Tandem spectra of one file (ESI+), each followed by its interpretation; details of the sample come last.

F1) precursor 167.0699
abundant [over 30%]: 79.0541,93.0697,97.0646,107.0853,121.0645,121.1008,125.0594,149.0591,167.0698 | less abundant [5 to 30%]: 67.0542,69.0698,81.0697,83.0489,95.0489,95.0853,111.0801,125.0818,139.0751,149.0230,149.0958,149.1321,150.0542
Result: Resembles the [M+H]+ spectrum of 2-(hydroxymethyl)benzoic acid (O=C(O)c1ccccc1CO, m/z 153.0546); the precursor differs by +CH2. Formula C9H10O3, [M+H]+. Treat the relationship as a lead only. Retention time: 0.2 min.
Peak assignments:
- 167.0698 precursor
- 149.0591 C9H9O2+ (H2O lost)
- 139.0751 C8H11O2+ (CO lost)
- 125.0594 C7H9O2+ (C2H2O lost)
- 121.0645 C8H9O+ (CH2O2 lost)
- 111.0801 C7H11O+ (C2O2 lost)
- 97.0646 C6H9O+ (C3H2O2 lost)
- 95.0853 C7H11+ (C2O3 lost)
- 95.0489 C6H7O+ (C3H4O2 lost)
- 93.0697 C7H9+ (C2H2O3 lost)
- 83.0489 C5H7O+ (C4H4O2 lost)
- 81.0697 C6H9+ (C3H2O3 lost)
- 79.0541 C6H7+ (C3H4O3 lost)
- 69.0698 C5H9+ (C4H2O3 lost)
- 67.0542 C5H7+ (C4H4O3 lost)

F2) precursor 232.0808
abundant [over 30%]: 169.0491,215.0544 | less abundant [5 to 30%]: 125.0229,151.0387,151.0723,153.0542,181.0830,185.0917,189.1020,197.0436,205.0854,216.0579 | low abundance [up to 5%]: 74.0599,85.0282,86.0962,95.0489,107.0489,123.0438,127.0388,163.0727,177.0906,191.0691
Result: Likely formula C9H10O6 ([M+NH4]+, ion C9H14NO6+). Retention time: 0.5 min.
Peak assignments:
- 215.0544 C9H11O6+ (NH3 lost)
- 197.0436 C9H9O5+ (H2O + NH3 lost)
- 169.0491 C8H9O4+ (CH5NO2 lost)
- 153.0542 C8H9O3+ (CH5NO3 lost)
- 151.0387 C8H7O3+ (CH7NO3 lost)
- 127.0388 C6H7O3+ (C3H7NO3 lost)
- 125.0229 C6H5O3+ (C3H9NO3 lost)

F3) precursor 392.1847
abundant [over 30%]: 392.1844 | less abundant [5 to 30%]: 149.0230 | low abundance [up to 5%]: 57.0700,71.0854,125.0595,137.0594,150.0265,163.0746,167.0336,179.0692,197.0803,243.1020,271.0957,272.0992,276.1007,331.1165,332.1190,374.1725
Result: Level 4: C24H25NO4 | [M+H]+. Retention time: 3.9 min.
Peak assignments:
- 392.1844 precursor
- 276.1007 C18H14NO2+ (C6H12O2 lost)
- 271.0957 C16H15O4+ (C8H11N lost)
- 197.0803 C10H13O4+ (C14H13N lost)
- 179.0692 C10H11O3+
- 167.0336 C8H7O4+
- 163.0746 C10H11O2+
- 149.0230 C8H5O3+
- 137.0594 C8H9O2+
- 125.0595 C7H9O2+
- 71.0854 C5H11+
- 57.0700 C4H9+

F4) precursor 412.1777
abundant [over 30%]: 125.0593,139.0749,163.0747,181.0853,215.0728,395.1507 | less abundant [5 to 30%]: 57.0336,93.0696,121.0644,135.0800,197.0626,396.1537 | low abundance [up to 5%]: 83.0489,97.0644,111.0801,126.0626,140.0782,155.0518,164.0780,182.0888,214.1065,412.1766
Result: Likely formula C20H26O6S ([M+NH4]+, ion C20H30NO6S+). Retention time: 3.7 min.
Peak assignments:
- 412.1766 precursor
- 395.1507 C20H27O6S+ (NH3 lost)
- 215.0728 C10H15O3S+ (C10H15NO3 lost)
- 197.0626 C10H13O2S+
- 181.0853 C10H13O3+
- 163.0747 C10H11O2+
- 139.0749 C8H11O2+
- 135.0800 C9H11O+
- 125.0593 C7H9O2+
- 121.0644 C8H9O+
- 97.0644 C6H9O+
- 93.0696 C7H9+
- 57.0336 C3H5O+

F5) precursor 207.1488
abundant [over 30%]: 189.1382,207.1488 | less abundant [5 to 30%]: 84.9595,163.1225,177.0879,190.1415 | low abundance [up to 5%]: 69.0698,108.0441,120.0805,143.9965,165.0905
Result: Likely formula C12H18N2O ([M+H]+, ion C12H19N2O+). Retention time: 3.8 min.
Peak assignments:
- 207.1488 precursor
- 189.1382 C12H17N2+ (H2O lost)
- 163.1225 C10H15N2+ (C2H4O lost)

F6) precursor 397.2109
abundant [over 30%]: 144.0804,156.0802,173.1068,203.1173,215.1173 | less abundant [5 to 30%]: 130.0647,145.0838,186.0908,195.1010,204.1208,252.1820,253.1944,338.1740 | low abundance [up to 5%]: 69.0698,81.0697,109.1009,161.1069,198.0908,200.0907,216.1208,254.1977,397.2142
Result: Likely formula C23H28N2O4 ([M+H]+, ion C23H29N2O4+). Class: Indoles and derivatives. Retention time: 5.4 min.
Peak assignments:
- 397.2142 precursor
- 338.1740 C21H24NO3+ (C2H5NO lost)
- 253.1944 C19H25+ (C4H4N2O4 lost)
- 215.1173 C13H15N2O+ (C10H14O3 lost)
- 203.1173 C12H15N2O+ (C11H14O3 lost)
- 195.1010 C11H15O3+
- 186.0908 C12H12NO+
- 173.1068 C11H13N2+
- 156.0802 C11H10N+
- 144.0804 C10H10N+
- 130.0647 C9H8N+
- 81.0697 C6H9+
- 69.0698 C5H9+

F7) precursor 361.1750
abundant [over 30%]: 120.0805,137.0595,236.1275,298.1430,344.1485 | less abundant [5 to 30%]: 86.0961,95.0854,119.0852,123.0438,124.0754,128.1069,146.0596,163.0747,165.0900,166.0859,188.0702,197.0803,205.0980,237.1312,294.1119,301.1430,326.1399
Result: Ion formula probably C19H25N2O5+. Retention time: 4.0 min.
Peak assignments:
- 344.1485 C19H22NO5+ (NH3 lost)
- 301.1430 C18H21O4+ (CH4N2O lost)
- 298.1430 C18H20NO3+ (CH5NO2 lost)
- 294.1119 C18H16NO3+ (CH9NO2 lost)
- 236.1275 C13H18NO3+ (C6H7NO2 lost)
- 197.0803 C10H13O4+ (C9H12N2O lost)
- 188.0702 C11H10NO2+ (C8H15NO3 lost)
- 166.0859 C9H12NO2+ (C10H13NO3 lost)
- 165.0900 C10H13O2+ (C9H12N2O3 lost)
- 163.0747 C10H11O2+ (C9H14N2O3 lost)
- 146.0596 C9H8NO+
- 137.0595 C8H9O2+
- 128.1069 C7H14NO+
- 124.0754 C7H10NO+
- 123.0438 C7H7O2+
- 120.0805 C8H10N+
- 119.0852 C9H11+
- 95.0854 C7H11+
- 86.0961 C5H12N+

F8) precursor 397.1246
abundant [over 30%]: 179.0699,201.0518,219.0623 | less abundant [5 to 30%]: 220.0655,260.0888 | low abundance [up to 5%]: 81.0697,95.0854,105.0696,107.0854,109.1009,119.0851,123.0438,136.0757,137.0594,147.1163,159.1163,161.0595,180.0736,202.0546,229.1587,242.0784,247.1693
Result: Likely formula C20H22O7 ([M+Na]+, ion C20H22NaO7+). Retention time: 5.0 min.
Peak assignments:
- 219.0623 C10H12NaO4+ (C10H10O3 lost)
- 201.0518 C10H10NaO3+ (C10H12O4 lost)
- 179.0699 C10H11O3+

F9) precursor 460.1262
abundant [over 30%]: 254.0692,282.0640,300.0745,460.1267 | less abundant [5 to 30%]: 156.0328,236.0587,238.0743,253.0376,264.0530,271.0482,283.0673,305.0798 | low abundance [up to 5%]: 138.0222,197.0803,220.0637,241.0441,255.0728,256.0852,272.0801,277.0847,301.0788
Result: Precursor ion composition C18H16F2N9O4+; no structure assigned. Retention time: 2.8 min.
Peak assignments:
- 460.1267 precursor
- 305.0798 C9H11F2N6O4+ (C9H5N3 lost)
- 300.0745 C11H7FN9O+ (C7H9FO3 lost)
- 282.0640 C11H5FN9+ (C7H11FO4 lost)
- 254.0692 C6H10F2N5O4+
- 238.0743 C6H10F2N5O3+
- 236.0587 C6H8F2N5O3+
- 197.0803 C10H13O4+

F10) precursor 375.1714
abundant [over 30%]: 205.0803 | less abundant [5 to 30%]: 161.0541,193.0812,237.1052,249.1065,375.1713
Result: Unknown. Retention time: 0.6 min.

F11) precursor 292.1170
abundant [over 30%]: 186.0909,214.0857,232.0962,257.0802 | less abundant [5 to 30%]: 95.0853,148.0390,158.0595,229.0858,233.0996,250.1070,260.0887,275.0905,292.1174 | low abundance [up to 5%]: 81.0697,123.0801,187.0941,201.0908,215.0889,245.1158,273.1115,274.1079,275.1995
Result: The ion is C15H18NO5+. Retention time: 4.1 min.
Peak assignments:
- 292.1174 precursor
- 275.0905 C15H15O5+ (NH3 lost)
- 257.0802 C15H13O4+ (H2O + NH3 lost)
- 250.1070 C13H16NO4+ (C2H2O lost)
- 232.0962 C13H14NO3+ (C2H4O2 lost)
- 229.0858 C14H13O3+ (CH5NO2 lost)
- 214.0857 C13H12NO2+ (C2H6O3 lost)
- 186.0909 C12H12NO+ (C3H6O4 lost)
- 158.0595 C10H8NO+ (C5H10O4 lost)
- 95.0853 C7H11+ (C8H7NO5 lost)

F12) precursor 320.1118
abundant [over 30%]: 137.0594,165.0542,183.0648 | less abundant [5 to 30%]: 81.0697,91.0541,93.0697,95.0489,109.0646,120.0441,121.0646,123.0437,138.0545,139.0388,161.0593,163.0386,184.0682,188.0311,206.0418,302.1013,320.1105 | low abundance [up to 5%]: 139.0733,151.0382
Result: Likely formula C16H17NO6 ([M+H]+, ion C16H18NO6+). Retention time: 3.2 min.
Peak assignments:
- 320.1105 precursor
- 302.1013 C16H16NO5+ (H2O lost)
- 183.0648 C9H11O4+ (C7H7NO2 lost)
- 165.0542 C9H9O3+ (C7H9NO3 lost)
- 163.0386 C9H7O3+ (C7H11NO3 lost)
- 161.0593 C10H9O2+ (C6H9NO4 lost)
- 151.0382 C8H7O3+ (C8H11NO3 lost)
- 139.0388 C7H7O3+ (C9H11NO3 lost)
- 138.0545 C7H8NO2+ (C9H10O4 lost)
- 137.0594 C8H9O2+ (C8H9NO4 lost)
- 123.0437 C7H7O2+ (C9H11NO4 lost)
- 121.0646 C8H9O+ (C8H9NO5 lost)
- 120.0441 C7H6NO+
- 109.0646 C7H9O+
- 95.0489 C6H7O+
- 93.0697 C7H9+
- 91.0541 C7H7+
- 81.0697 C6H9+

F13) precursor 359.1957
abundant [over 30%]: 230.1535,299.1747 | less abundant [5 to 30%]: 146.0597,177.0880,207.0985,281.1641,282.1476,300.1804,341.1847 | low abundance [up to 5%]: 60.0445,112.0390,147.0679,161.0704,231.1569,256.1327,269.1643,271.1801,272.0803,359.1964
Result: Likely formula C20H26N2O4 ([M+H]+, ion C20H27N2O4+). Retention time: 4.6 min.
Peak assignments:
- 359.1964 precursor
- 341.1847 C20H25N2O3+ (H2O lost)
- 299.1747 C18H23N2O2+ (C2H4O2 lost)
- 282.1476 C18H20NO2+ (C2H7NO2 lost)
- 281.1641 C18H21N2O+ (C2H6O3 lost)
- 256.1327 C16H18NO2+ (C4H9NO2 lost)
- 230.1535 C15H20NO+ (C5H7NO3 lost)
- 146.0597 C9H8NO+

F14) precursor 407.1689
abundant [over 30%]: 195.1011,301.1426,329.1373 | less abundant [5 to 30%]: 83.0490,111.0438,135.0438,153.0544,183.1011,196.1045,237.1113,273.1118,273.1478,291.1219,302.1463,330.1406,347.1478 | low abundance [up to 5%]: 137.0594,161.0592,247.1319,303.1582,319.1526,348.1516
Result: Likely formula C21H26O8 ([M+H]+, ion C21H27O8+). Retention time: 5.9 min.
Peak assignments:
- 347.1478 C19H23O6+ (C2H4O2 lost)
- 329.1373 C19H21O5+ (C2H6O3 lost)
- 319.1526 C18H23O5+ (C3H4O3 lost)
- 303.1582 C18H23O4+ (C3H4O4 lost)
- 301.1426 C18H21O4+ (C3H6O4 lost)
- 291.1219 C16H19O5+ (C5H8O3 lost)
- 273.1478 C17H21O3+ (C4H6O5 lost)
- 273.1118 C16H17O4+ (C5H10O4 lost)
- 247.1319 C15H19O3+ (C6H8O5 lost)
- 237.1113 C13H17O4+ (C8H10O4 lost)
- 195.1011 C11H15O3+
- 183.1011 C10H15O3+
- 153.0544 C8H9O3+
- 137.0594 C8H9O2+
- 135.0438 C8H7O2+
- 111.0438 C6H7O2+
- 83.0490 C5H7O+

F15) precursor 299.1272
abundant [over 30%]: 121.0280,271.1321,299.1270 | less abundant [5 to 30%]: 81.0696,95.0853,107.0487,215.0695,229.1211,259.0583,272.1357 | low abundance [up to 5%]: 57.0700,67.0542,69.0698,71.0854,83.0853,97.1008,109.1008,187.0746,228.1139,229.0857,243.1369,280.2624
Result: The ion is C18H19O4+. Retention time: 5.4 min.
Peak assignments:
- 299.1270 precursor
- 271.1321 C17H19O3+ (CO lost)
- 243.1369 C16H19O2+ (C2O2 lost)
- 229.1211 C15H17O2+ (C3H2O2 lost)
- 229.0857 C14H13O3+ (C4H6O lost)
- 215.0695 C13H11O3+ (C5H8O lost)
- 187.0746 C12H11O2+ (C6H8O2 lost)
- 121.0280 C7H5O2+ (C11H14O2 lost)
- 109.1008 C8H13+ (C10H6O4 lost)
- 107.0487 C7H7O+ (C11H12O3 lost)
- 97.1008 C7H13+
- 95.0853 C7H11+
- 83.0853 C6H11+
- 81.0696 C6H9+
- 71.0854 C5H11+
- 69.0698 C5H9+
- 67.0542 C5H7+
- 57.0700 C4H9+

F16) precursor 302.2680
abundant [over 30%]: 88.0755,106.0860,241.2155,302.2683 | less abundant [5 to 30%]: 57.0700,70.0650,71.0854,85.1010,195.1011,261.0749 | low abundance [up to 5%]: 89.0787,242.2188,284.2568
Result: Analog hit: Lauryl diethanolamide | CCCCCCCCCCCC(=O)N(CCO)CCO | [M+H]+ | delta +14.0157 | +CH2. Formula C17H35NO3, [M+H]+. Most simply one more CH2 (methylated form or homolog), position undetermined. The formula is firmer than the structure. Retention time: 6.0 min.
Peak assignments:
- 302.2683 precursor
- 284.2568 C17H34NO2+ (H2O lost)
- 241.2155 C15H29O2+ (C2H7NO lost)
- 106.0860 C4H12NO2+ (C13H24O lost)
- 88.0755 C4H10NO+
- 85.1010 C6H13+
- 71.0854 C5H11+
- 70.0650 C4H8N+
- 57.0700 C4H9+

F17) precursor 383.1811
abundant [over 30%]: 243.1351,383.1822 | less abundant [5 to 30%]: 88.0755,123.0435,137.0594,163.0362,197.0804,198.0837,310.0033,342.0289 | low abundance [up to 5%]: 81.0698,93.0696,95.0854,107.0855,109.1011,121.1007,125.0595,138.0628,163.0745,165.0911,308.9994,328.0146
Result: Likely formula C21H28O5 ([M+Na]+, ion C21H28NaO5+). Retention time: 4.7 min.
Peak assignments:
- 383.1822 precursor
- 243.1351 C14H20NaO2+ (C7H8O3 lost)
- 197.0804 C10H13O4+ (C11H15NaO lost)
- 165.0911 C10H13O2+
- 163.0745 C10H11O2+
- 163.0362 C7H8NaO3+
- 137.0594 C8H9O2+
- 125.0595 C7H9O2+
- 123.0435 C7H7O2+
- 121.1007 C9H13+
- 109.1011 C8H13+
- 107.0855 C8H11+
- 95.0854 C7H11+
- 93.0696 C7H9+
- 81.0698 C6H9+

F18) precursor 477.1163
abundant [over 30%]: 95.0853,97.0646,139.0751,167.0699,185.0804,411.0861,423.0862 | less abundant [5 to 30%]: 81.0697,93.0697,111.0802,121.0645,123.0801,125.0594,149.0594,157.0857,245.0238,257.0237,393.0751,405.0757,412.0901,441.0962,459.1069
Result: Level 4: C26H21O9+. Retention time: 3.1 min.
Peak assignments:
- 459.1069 C26H19O8+ (H2O lost)
- 441.0962 C26H17O7+ (2 H2O lost)
- 423.0862 C26H15O6+ (3 H2O lost)
- 411.0861 C25H15O6+ (CH6O3 lost)
- 393.0751 C25H13O5+ (CH8O4 lost)
- 167.0699 C9H11O3+
- 149.0594 C9H9O2+
- 139.0751 C8H11O2+
- 125.0594 C7H9O2+
- 123.0801 C8H11O+
- 121.0645 C8H9O+
- 111.0802 C7H11O+
- 97.0646 C6H9O+
- 95.0853 C7H11+
- 93.0697 C7H9+
- 81.0697 C6H9+

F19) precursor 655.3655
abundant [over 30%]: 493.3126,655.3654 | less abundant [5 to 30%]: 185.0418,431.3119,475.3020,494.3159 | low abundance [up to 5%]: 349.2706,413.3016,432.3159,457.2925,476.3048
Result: Likely formula C32H56O12 ([M+Na]+, ion C32H56NaO12+). Class: Prenol lipids. Retention time: 5.0 min.
Peak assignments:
- 655.3654 precursor
- 493.3126 C26H46NaO7+ (C6H10O5 lost)
- 475.3020 C26H44NaO6+ (C6H12O6 lost)
- 431.3119 C25H44NaO4+
- 413.3016 C25H42NaO3+
- 185.0418 C6H10NaO5+

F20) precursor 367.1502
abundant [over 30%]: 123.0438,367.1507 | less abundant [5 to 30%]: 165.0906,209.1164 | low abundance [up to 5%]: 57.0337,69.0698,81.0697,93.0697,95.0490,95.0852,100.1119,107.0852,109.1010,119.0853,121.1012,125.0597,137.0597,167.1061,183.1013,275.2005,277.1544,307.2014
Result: Likely formula C20H24O5 ([M+Na]+, ion C20H24NaO5+). Retention time: 5.1 min.
Peak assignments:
- 367.1507 precursor
- 209.1164 C12H17O3+ (C8H7NaO2 lost)
- 183.1013 C10H15O3+ (C10H9NaO2 lost)
- 167.1061 C10H15O2+
- 165.0906 C10H13O2+
- 137.0597 C8H9O2+
- 125.0597 C7H9O2+
- 123.0438 C7H7O2+
- 121.1012 C9H13+
- 119.0853 C9H11+
- 109.1010 C8H13+
- 107.0852 C8H11+
- 95.0852 C7H11+
- 95.0490 C6H7O+
- 93.0697 C7H9+
- 81.0697 C6H9+
- 69.0698 C5H9+
- 57.0337 C3H5O+

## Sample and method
Species: Alternaria
Acquired on: Q Exactive
Extract: ethyl acetate
Material: fungal culture extract
Time: 3 weeks
Method: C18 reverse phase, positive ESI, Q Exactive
Title: Chemical and Genetic Fungal Diversity
MassIVE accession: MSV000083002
